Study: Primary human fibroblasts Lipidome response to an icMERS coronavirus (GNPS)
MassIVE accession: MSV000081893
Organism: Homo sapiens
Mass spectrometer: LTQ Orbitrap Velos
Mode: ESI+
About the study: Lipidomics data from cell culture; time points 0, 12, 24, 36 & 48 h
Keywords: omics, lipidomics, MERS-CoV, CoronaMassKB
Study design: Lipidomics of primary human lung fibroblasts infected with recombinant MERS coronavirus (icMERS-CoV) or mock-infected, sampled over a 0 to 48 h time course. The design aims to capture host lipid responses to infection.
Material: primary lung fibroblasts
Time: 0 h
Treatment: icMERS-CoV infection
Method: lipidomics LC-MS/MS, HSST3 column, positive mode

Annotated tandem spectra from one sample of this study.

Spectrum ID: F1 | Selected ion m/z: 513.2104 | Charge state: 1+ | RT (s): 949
1) (149.023 13) "C8H5O3+"
2) (193.049 35) "C10H9O4+"
3) (199.075 9) "C13H11O2+"
4) (217.085 14) "C13H13O3+"
5) (235.096 12) "C13H15O4+"
6) (261.111 2)
7) (279.122 7) "C15H19O5+"
8) (303.159 2)
9) (341.064 4) "C18H13O7+ (C10H20O2 lost)"
10) (359.075 5) "C18H15O8+ (C10H18O lost)"
11) (383.111 7) "C21H19O7+ (C7H14O2 lost)"
12) (385.127 4) "C21H21O7+ (C7H12O2 lost)"
13) (401.122 34) "C21H21O8+ (C7H12O lost)"
14) (427.137 100) "C23H23O8+ (C5H10O lost)"
15) (445.148 3)
16) (513.211 60) "precursor"
-> Ion formula probably C28H33O9+. (p = 0.56)

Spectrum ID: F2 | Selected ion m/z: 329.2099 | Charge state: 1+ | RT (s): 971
1) (187.111 100) "C13H15O+ (C8H14O2 lost)"
2) (199.111 3)
3) (213.127 3)
4) (227.142 7) "C16H19O+ (C5H10O2 lost)"
5) (268.263 3)
6) (269.189 28) "C19H25O+ (C2H4O2 lost)"
7) (329.210 34) "precursor"
-> The ion is C21H29O3+. Likely class: Prenol lipids. (p = 1.00)

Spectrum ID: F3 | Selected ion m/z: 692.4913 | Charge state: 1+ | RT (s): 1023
1) (103.039 13) "C4H7O3+"
2) (121.064 21) "C8H9O+"
3) (131.070 8) "C6H11O3+"
4) (133.085 100) "C6H13O3+"
5) (147.080 14) "C10H11O+"
6) (149.096 6) "C10H13O+"
7) (163.111 5) "C11H15O+"
8) (165.091 25) "C10H13O2+"
9) (167.106 3)
10) (175.096 5) "C8H15O4+"
11) (177.112 22) "C8H17O4+"
12) (191.106 5) "C12H15O2+"
13) (193.122 4)
14) (209.117 9) "C12H17O3+"
15) (211.132 3)
16) (221.139 3)
17) (247.205 3)
18) (261.220 54) "C18H29O+"
19) (287.236 6) "C20H31O+"
20) (291.230 3)
21) (305.246 71) "C20H33O2+"
22) (349.272 4)
-> Likely formula C36H66O11 ([M+NH4]+, ion C36H70NO11+). (p = 0.92).
Structure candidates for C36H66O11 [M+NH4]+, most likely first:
19% CCCCCCCCCCc1ccc(OCCOCCOCCOCCOCCOCCOCCOCCOCCOCCO)cc1 (in silico)
4% CCCCCCCCCCc1ccccc1OCCOCCOCCOCCOCCOCCOCCOCCOCCOCCO
77% something else

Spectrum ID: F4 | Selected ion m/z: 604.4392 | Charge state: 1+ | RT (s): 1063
1) (103.039 17) "C4H7O3+"
2) (121.064 35) "C8H9O+"
3) (131.070 5) "C6H11O3+"
4) (133.085 100)
5) (135.080 3)
6) (140.143 8)
7) (147.080 14) "C10H11O+"
8) (149.095 6) "C10H13O+"
9) (163.111 4) "C11H15O+"
10) (165.090 39) "C10H13O2+"
11) (177.111 22)
12) (191.106 5) "C12H15O2+"
13) (193.122 3)
14) (209.116 16) "C12H17O3+"
15) (247.205 4)
16) (261.220 50) "C18H29O+"
17) (287.236 5) "C20H31O+"
18) (291.231 4)
19) (305.246 76) "C20H33O2+"
20) (349.272 4)
21) (447.258 5) "C22H39O9+ (C10H23N lost)"
22) (492.400 7)
-> Likely formula C32H58O9 ([M+NH4]+, ion C32H62NO9+). (p = 0.92).
Structure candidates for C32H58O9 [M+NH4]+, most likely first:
7% CCCCCCCCCCc1ccc(OCCOCCOCCOCCOCCOCCOCCOCCO)cc1 (in silico)
4% CCCCCCCC(C)(C)c1ccc(OCCOCCOCCOCCOCCOCCOCCOCCO)cc1 (in silico)
89% something else

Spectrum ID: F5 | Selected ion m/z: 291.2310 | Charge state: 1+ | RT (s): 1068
1) (95.085 3) "C7H11+ (C12H20O2 lost)"
2) (109.101 5) "C8H13+ (C11H18O2 lost)"
3) (121.101 3) "C9H13+ (C10H18O2 lost)"
4) (123.116 2) "C9H15+ (C10H16O2 lost)"
5) (127.111 1)
6) (135.116 2) "C10H15+ (C9H16O2 lost)"
7) (147.116 10) "C11H15+ (C8H16O2 lost)"
8) (149.132 2) "C11H17+ (C8H14O2 lost)"
9) (153.091 2)
10) (153.127 2)
11) (159.116 1)
12) (163.147 2) "C12H19+ (C7H12O2 lost)"
13) (167.143 3) "C11H19O+ (C8H12O lost)"
14) (195.137 5) "C12H19O2+ (C7H12 lost)"
15) (199.147 2)
16) (203.179 1)
17) (215.179 2) "C16H23+ (C3H8O2 lost)"
18) (231.210 1)
19) (245.225 12) "C18H29+ (CH2O2 lost)"
20) (255.210 11) "C19H27+ (2 H2O lost)"
21) (273.220 42) "C19H29O+ (H2O lost)"
22) (291.231 100) "precursor"
-> The ion is C19H31O2+. (p = 1.00)

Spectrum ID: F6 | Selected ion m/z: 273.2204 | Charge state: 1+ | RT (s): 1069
1) (95.085 1) "C7H11+ (C12H18O lost)"
2) (109.101 5) "C8H13+ (C11H16O lost)"
3) (119.085 2) "C9H11+ (C10H18O lost)"
4) (121.101 1) "C9H13+ (C10H16O lost)"
5) (127.111 4) "C8H15O+ (C11H14 lost)"
6) (133.101 2) "C10H13+ (C9H16O lost)"
7) (145.101 2) "C11H13+ (C8H16O lost)"
8) (147.116 19) "C11H15+ (C8H14O lost)"
9) (149.132 3) "C11H17+ (C8H12O lost)"
10) (159.116 6) "C12H15+ (C7H14O lost)"
11) (161.132 1) "C12H17+ (C7H12O lost)"
12) (167.143 6) "C11H19O+ (C8H10 lost)"
13) (173.132 2) "C13H17+ (C6H12O lost)"
14) (191.142 2) "C13H19O+ (C6H10 lost)"
15) (199.148 4) "C15H19+ (C4H10O lost)"
16) (213.163 2) "C16H21+ (C3H8O lost)"
17) (215.179 2) "C16H23+ (C3H6O lost)"
18) (217.158 3) "C15H21O+ (C4H8 lost)"
19) (229.195 2) "C17H25+ (C2H4O lost)"
20) (245.225 3) "C18H29+ (CO lost)"
21) (255.210 15) "C19H27+ (H2O lost)"
22) (273.220 100) "precursor"
-> The ion is C19H29O+. (p = 1.00)

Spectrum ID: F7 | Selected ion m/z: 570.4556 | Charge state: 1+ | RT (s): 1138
1) (97.101 3)
2) (104.107 11)
3) (111.116 3)
4) (117.091 6) "C6H13O2+"
5) (131.070 2)
6) (133.085 100) "C6H13O3+"
7) (135.080 9) "C9H11O+"
8) (175.111 6) "C12H15O+"
9) (177.111 18) "C8H17O4+"
10) (184.073 19) "C9H12O4+•"
11) (227.200 6) "C14H27O2+"
-> Likely formula C29H60O9 ([M+NH4]+, ion C29H64NO9+). Likely class: Organooxygen compounds. (p = 0.96).
Structure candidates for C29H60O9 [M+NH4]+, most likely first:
44% CCCCCCCCCCCCCOCCOCCOCCOCCOCCOCCOCCOCCO
5% CC(C)CCCCCCCCCCOCCOCCOCCOCCOCCOCCOCCOCCO
51% something else

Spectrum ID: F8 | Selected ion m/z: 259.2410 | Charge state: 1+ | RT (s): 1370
1) (93.070 3) "C7H9+ (C12H22 lost)"
2) (95.085 8) "C7H11+ (C12H20 lost)"
3) (97.101 2) "C7H13+ (C12H18 lost)"
4) (107.085 6) "C8H11+ (C11H20 lost)"
5) (109.101 16) "C8H13+ (C11H18 lost)"
6) (121.101 8) "C9H13+ (C10H18 lost)"
7) (123.116 9) "C9H15+ (C10H16 lost)"
8) (125.132 3) "C9H17+ (C10H14 lost)"
9) (133.101 3) "C10H13+ (C9H18 lost)"
10) (135.116 25) "C10H15+ (C9H16 lost)"
11) (137.132 4) "C10H17+ (C9H14 lost)"
12) (147.116 5) "C11H15+ (C8H16 lost)"
13) (149.132 32) "C11H17+ (C8H14 lost)"
14) (151.148 2) "C11H19+ (C8H12 lost)"
15) (161.132 9) "C12H17+ (C7H14 lost)"
16) (163.148 12) "C12H19+ (C7H12 lost)"
17) (175.148 13) "C13H19+ (C6H12 lost)"
18) (177.163 13) "C13H21+ (C6H10 lost)"
19) (189.163 10) "C14H21+ (C5H10 lost)"
20) (203.179 17) "C15H23+ (C4H8 lost)"
21) (240.268 6)
22) (259.241 100) "precursor"
-> The ion is C19H31+. (p = 1.00)

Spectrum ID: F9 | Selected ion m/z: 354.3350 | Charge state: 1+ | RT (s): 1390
1) (95.085 47) "C7H11+"
2) (97.101 100) "C7H13+"
3) (109.101 42) "C8H13+"
4) (111.117 67) "C8H15+"
5) (121.101 23) "C9H13+"
6) (123.116 40) "C9H15+"
7) (125.132 21) "C9H17+"
8) (135.116 20) "C10H15+"
9) (137.132 15) "C10H17+"
10) (141.127 45) "C9H17O+"
11) (147.116 16) "C11H15+"
12) (149.132 15) "C11H17+"
13) (161.132 17) "C12H17+ (C10H27NO2 lost)"
14) (175.148 15) "C13H19+ (C9H25NO2 lost)"
15) (189.163 13) "C14H21+ (C8H23NO2 lost)"
16) (291.304 17) "C21H39+ (CH5NO2 lost)"
17) (301.288 23) "C22H37+ (2 H2O + NH3 lost)"
18) (309.314 37) "C21H41O+ (CH3NO lost)"
19) (319.298 38) "C22H39O+ (H2O + NH3 lost)"
20) (326.340 13) "C21H44NO+ (CO lost)"
21) (337.309 23) "C22H41O2+ (NH3 lost)"
22) (354.336 56) "precursor"
-> The ion is C22H44NO2+. (p = 0.99)

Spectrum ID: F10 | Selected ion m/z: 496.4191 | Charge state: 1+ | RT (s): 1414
1) (97.101 5) "C7H13+"
2) (104.107 14)
3) (111.117 4) "C8H15+"
4) (117.091 5) "C6H13O2+"
5) (133.085 100)
6) (151.096 3)
7) (177.111 27)
8) (184.073 9)
9) (195.122 6) "C8H19O5+"
10) (221.137 2)
11) (239.148 5) "C10H23O6+"
12) (283.174 17) "C12H27O7+"
13) (285.278 5)
14) (479.393 5) "C26H55O7+ (NH3 lost)"
-> Likely formula C26H54O7 ([M+NH4]+, ion C26H58NO7+). (p = 0.93).
Structure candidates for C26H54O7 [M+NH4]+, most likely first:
43% 3,6,9,12,15,18-Hexaoxadotriacontan-1-ol, CCCCCCCCCCCCCCOCCOCCOCCOCCOCCOCCO
7% CCCCCCCCCCCCC(C)OCCOCCOCCOCCOCCOCCO (in silico)
50% something else

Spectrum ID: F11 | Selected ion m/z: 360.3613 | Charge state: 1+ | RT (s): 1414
1) (91.054 17) "C7H7+"
2) (268.299 28) "C18H38N+ (C7H8 lost)"
3) (360.362 100) "precursor"
-> Cetalkonium, CCCCCCCCCCCCCCCC[N+](C)(C)Cc1ccccc1 or a close isomer (C25H46N, [M]+). (p = 0.95).
Structure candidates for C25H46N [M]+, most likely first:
46% Cetalkonium, CCCCCCCCCCCCCCCC[N+](C)(C)Cc1ccccc1
54% something else

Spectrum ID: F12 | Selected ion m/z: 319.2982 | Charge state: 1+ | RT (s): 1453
1) (91.054 8) "C7H7+"
2) (93.070 11) "C7H9+"
3) (95.085 100) "C7H11+"
4) (97.101 12) "C7H13+"
5) (107.085 11) "C8H11+"
6) (109.101 79) "C8H13+"
7) (119.085 8) "C9H11+"
8) (121.101 26) "C9H13+ (C13H26O lost)"
9) (123.116 49) "C9H15+ (C13H24O lost)"
10) (133.101 12) "C10H13+ (C12H26O lost)"
11) (135.116 20) "C10H15+ (C12H24O lost)"
12) (136.075 49)
13) (137.079 17)
14) (137.132 25) "C10H17+ (C12H22O lost)"
15) (147.116 10) "C11H15+ (C11H24O lost)"
16) (149.132 12) "C11H17+ (C11H22O lost)"
17) (151.148 13) "C11H19+ (C11H20O lost)"
18) (161.132 9) "C12H17+ (C10H22O lost)"
19) (165.163 7) "C12H21+ (C10H18O lost)"
20) (175.147 8) "C13H19+ (C9H20O lost)"
21) (301.288 27) "C22H37+ (H2O lost)"
22) (319.298 90) "precursor"
-> The ion is C22H39O+. Likely class: Fatty Acyls. (p = 1.00)

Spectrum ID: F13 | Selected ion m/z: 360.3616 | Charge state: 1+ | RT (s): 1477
1) (91.054 17) "C7H7+"
2) (116.053 1)
3) (268.299 28) "C18H38N+ (C7H8 lost)"
4) (360.361 100) "precursor"
-> Cetalkonium, CCCCCCCCCCCCCCCC[N+](C)(C)Cc1ccccc1 or a close isomer (C25H46N, [M]+). (p = 0.95).
Structure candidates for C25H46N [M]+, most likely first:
46% Cetalkonium, CCCCCCCCCCCCCCCC[N+](C)(C)Cc1ccccc1
54% something else

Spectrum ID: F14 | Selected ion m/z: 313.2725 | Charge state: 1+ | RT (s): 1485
1) (95.085 11) "C7H11+"
2) (97.101 4) "C7H13+"
3) (103.075 2) "C5H11O2+"
4) (109.101 8) "C8H13+"
5) (111.117 1) "C8H15+"
6) (117.091 1) "C6H13O2+ (C13H24O lost)"
7) (123.116 5) "C9H15+ (C10H22O3 lost)"
8) (125.132 1) "C9H17+ (C10H20O3 lost)"
9) (137.132 2) "C10H17+ (C9H20O3 lost)"
10) (151.148 1) "C11H19+ (C8H18O3 lost)"
11) (165.163 1) "C12H21+ (C7H16O3 lost)"
12) (173.153 1) "C10H21O2+ (C9H16O lost)"
13) (221.226 1) "C16H29+ (C3H8O3 lost)"
14) (239.236 5) "C16H31O+ (C3H6O2 lost)"
15) (257.247 12) "C16H33O2+ (C3H4O lost)"
16) (268.271 1)
17) (313.273 100) "precursor"
-> The ion is C19H37O3+. Likely class: Glycerolipids. (p = 1.00)

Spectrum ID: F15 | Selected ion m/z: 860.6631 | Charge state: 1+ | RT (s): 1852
1) (97.101 8) "C7H13+"
2) (111.117 7) "C8H15+"
3) (117.091 15) "C6H13O2+"
4) (125.132 3)
5) (131.070 7) "C6H11O3+"
6) (133.085 100) "C6H13O3+"
7) (135.101 2)
8) (175.096 4)
9) (177.111 27) "C8H17O4+"
10) (184.072 3)
11) (187.096 3)
12) (207.997 6)
13) (221.138 3)
14) (255.231 3)
-> Likely formula C44H90O14 ([M+NH4]+, ion C44H94NO14+). (p = 0.92).
Structure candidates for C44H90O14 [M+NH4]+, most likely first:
53% CCCCCCCCCCCCCCCCCCOCCOCCOCCOCCOCCOCCOCCOCCOCCOCCOCCOCCOCCO
47% something else

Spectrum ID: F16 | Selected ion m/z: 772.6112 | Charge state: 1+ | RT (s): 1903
1) (97.101 8) "C7H13+"
2) (99.117 2)
3) (111.117 6) "C8H15+"
4) (117.091 12) "C6H13O2+"
5) (125.132 3)
6) (131.070 5) "C6H11O3+"
7) (133.085 100) "C6H13O3+"
8) (135.101 2)
9) (175.096 2)
10) (177.112 27) "C8H17O4+"
11) (184.073 19) "C9H12O4+•"
12) (221.138 3)
-> Likely formula C40H82O12 ([M+NH4]+, ion C40H86NO12+). (p = 0.95).
Structure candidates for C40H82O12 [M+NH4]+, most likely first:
59% CCCCCCCCCCCCCCCCCCOCCOCCOCCOCCOCCOCCOCCOCCOCCOCCOCCO
41% something else

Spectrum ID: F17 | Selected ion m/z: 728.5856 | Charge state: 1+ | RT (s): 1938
1) (97.101 9) "C7H13+"
2) (99.117 2)
3) (111.117 6) "C8H15+"
4) (117.091 12) "C6H13O2+"
5) (125.132 2)
6) (131.070 4) "C6H11O3+"
7) (133.086 100)
8) (177.112 25)
9) (184.073 3)
10) (221.138 3)
-> Likely formula C38H78O11 ([M+NH4]+, ion C38H82NO11+). (p = 0.95).
Structure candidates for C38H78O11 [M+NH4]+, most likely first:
61% CCCCCCCCCCCCCCCCCCOCCOCCOCCOCCOCCOCCOCCOCCOCCOCCO
39% something else

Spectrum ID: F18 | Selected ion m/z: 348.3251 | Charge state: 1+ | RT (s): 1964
1) (93.070 26) "C7H9+"
2) (95.085 95) "C7H11+"
3) (107.085 31) "C8H11+"
4) (109.101 100) "C8H13+"
5) (113.096 20) "C7H13O+"
6) (119.085 19) "C9H11+"
7) (121.101 96) "C9H13+"
8) (123.117 91) "C9H15+"
9) (133.101 28) "C10H13+"
10) (135.116 70) "C10H15+"
11) (137.132 79) "C10H17+"
12) (147.116 28) "C11H15+"
13) (149.132 100) "C11H17+ (C12H25NO lost)"
14) (161.132 31) "C12H17+ (C11H25NO lost)"
15) (163.148 100) "C12H19+ (C11H23NO lost)"
16) (175.147 29) "C13H19+ (C10H23NO lost)"
17) (177.164 28) "C13H21+ (C10H21NO lost)"
18) (189.163 36) "C14H21+ (C9H21NO lost)"
19) (191.179 21) "C14H23+ (C9H19NO lost)"
20) (205.195 24) "C15H25+ (C8H17NO lost)"
21) (231.210 34) "C17H27+ (C6H15NO lost)"
22) (330.315 31) "C23H40N+ (H2O lost)"
-> The ion is C23H42NO+. (p = 1.00)

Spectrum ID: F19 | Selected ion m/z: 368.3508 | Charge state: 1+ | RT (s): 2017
1) (270.315 1)
2) (282.315 13) "C19H40N+ (C4H6O2 lost)"
3) (296.314 1)
4) (298.310 31) "C19H40NO+ (C4H6O lost)"
5) (310.310 13) "C20H40NO+ (C3H6O lost)"
6) (323.331 1)
7) (326.340 1)
8) (340.357 11) "C22H46NO+ (CO lost)"
9) (350.339 4) "C23H44NO+ (H2O lost)"
10) (368.351 100) "precursor"
-> The ion is C23H46NO2+. (p = 0.99)

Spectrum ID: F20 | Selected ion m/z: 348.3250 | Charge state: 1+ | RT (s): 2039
1) (95.085 100) "C7H11+"
2) (97.101 29) "C7H13+"
3) (107.085 30) "C8H11+"
4) (109.101 84) "C8H13+"
5) (121.101 70) "C9H13+"
6) (123.116 85) "C9H15+"
7) (135.080 65) "C9H11O+"
8) (135.116 58) "C10H15+"
9) (136.083 44)
10) (137.132 76) "C10H17+"
11) (147.116 28) "C11H15+"
12) (149.095 53) "C10H13O+ (C13H29N lost)"
13) (149.132 79) "C11H17+ (C12H25NO lost)"
14) (150.099 28)
15) (151.075 30)
16) (161.132 28) "C12H17+ (C11H25NO lost)"
17) (163.148 84) "C12H19+ (C11H23NO lost)"
18) (175.111 34) "C12H15O+ (C11H27N lost)"
19) (176.114 27)
20) (177.163 28) "C13H21+ (C10H21NO lost)"
21) (189.163 27) "C14H21+ (C9H21NO lost)"
22) (231.210 29) "C17H27+ (C6H15NO lost)"
-> The ion is C23H42NO+. (p = 1.00)

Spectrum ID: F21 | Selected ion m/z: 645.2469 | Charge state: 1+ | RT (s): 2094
1) (143.049 15) "C10H7O+"
2) (156.044 13) "C10H6NO+"
3) (171.067 10) "C11H9NO+•"
4) (172.075 9) "C11H10NO+"
5) (195.080 10) "C14H11O+"
6) (212.106 100) "C14H14NO+"
7) (255.112 11) "C15H15N2O2+"
8) (299.117 10) "C20H15N2O+"
9) (301.133 19) "C20H17N2O+"
10) (303.148 11) "C20H19N2O+"
11) (317.126 9)
12) (318.150 9)
13) (331.143 54) "C21H19N2O2+"
14) (332.151 37) "C21H20N2O2+•"
15) (333.159 18) "C21H21N2O2+"
16) (367.143 17) "C24H19N2O2+"
17) (412.165 29) "C25H22N3O3+"
18) (458.186 30) "C30H24N3O2+ (C11H9NO2 lost)"
19) (473.173 12)
20) (474.180 13) "C30H24N3O3+ (C11H9NO lost)"
21) (488.196 35) "C31H26N3O3+ (C10H7NO lost)"
22) (489.203 90)
-> Likely formula C41H32N4O4 ([M+H]+, ion C41H33N4O4+). (p = 0.94).
Structure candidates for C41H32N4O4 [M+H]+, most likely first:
30% COc1cc(C(c2ccccc2)c2ccc(N=Nc3c(O)ccc4ccccc34)c(OC)c2)ccc1N=Nc1c(O)ccc2ccccc12
3% COc1cc(N=Nc2c(O)ccc3ccccc23)ccc1C(c1ccccc1)c1ccc(N=Nc2c(O)ccc3ccccc23)cc1OC
3% COc1cc(C(c2ccccc2)c2ccc(N=Nc3c(O)ccc4ccccc34)c(OC)c2)ccc1N=Nc1cc2ccccc2cc1O
64% something else

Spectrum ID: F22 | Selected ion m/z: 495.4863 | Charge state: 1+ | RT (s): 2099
1) (180.174 2)
2) (198.185 2)
3) (208.169 7) "C13H22NO+"
4) (210.185 6) "C13H24NO+"
5) (239.211 2)
6) (268.299 4)
7) (270.315 5) "C18H40N+"
8) (308.330 2)
9) (434.471 5) "C30H60N+ (CH3NO2 lost)"
10) (460.450 3)
11) (477.477 100) "C31H61N2O+ (H2O lost)"
12) (478.461 32) "C31H60NO2+ (NH3 lost)"
13) (495.487 69) "precursor"
-> Likely formula C31H62N2O2 ([M+H]+, ion C31H63N2O2+). (p = 0.92)

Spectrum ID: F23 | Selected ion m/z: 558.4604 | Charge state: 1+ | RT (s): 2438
1) (208.143 1)
2) (209.128 7) "C11H17N2O2+"
3) (218.128 2)
4) (292.201 50) "C16H26N3O2+"
5) (293.184 2)
6) (446.252 1)
7) (474.404 4) "C29H52N3O2+ (C5H8O lost)"
8) (475.388 3) "C29H51N2O3+ (C5H9N lost)"
9) (484.388 6) "C30H50N3O2+ (C4H10O lost)"
10) (540.451 15) "C34H58N3O2+ (H2O lost)"
11) (558.461 100) "precursor"
-> Likely formula C34H59N3O3 ([M+H]+, ion C34H60N3O3+). (p = 0.95)

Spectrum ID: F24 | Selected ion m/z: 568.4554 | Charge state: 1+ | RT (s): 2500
1) (104.107 2)
2) (123.117 24) "C9H15+"
3) (311.294 10) "C20H39O2+"
4) (328.320 4)
5) (368.351 100) "C23H46NO2+"
6) (394.367 5) "C25H48NO2+ (C8H14O4 lost)"
7) (568.456 32) "precursor"
-> Ion formula probably C33H62NO6+. (p = 0.85)

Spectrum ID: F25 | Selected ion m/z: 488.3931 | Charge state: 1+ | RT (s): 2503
1) (109.101 25) "C8H13+"
2) (127.111 77) "C8H15O+"
3) (149.059 3)
4) (161.132 2)
5) (201.148 3)
6) (205.121 3)
7) (233.116 6) "C14H17O3+"
8) (250.252 8) "C17H32N+"
9) (251.255 10)
10) (252.269 4)
11) (327.251 100) "C19H35O4+ (C8H19NO2 lost)"
12) (362.340 3)
13) (375.206 3)
14) (376.210 10)
15) (432.275 2)
-> Ion formula probably C27H54NO6+.
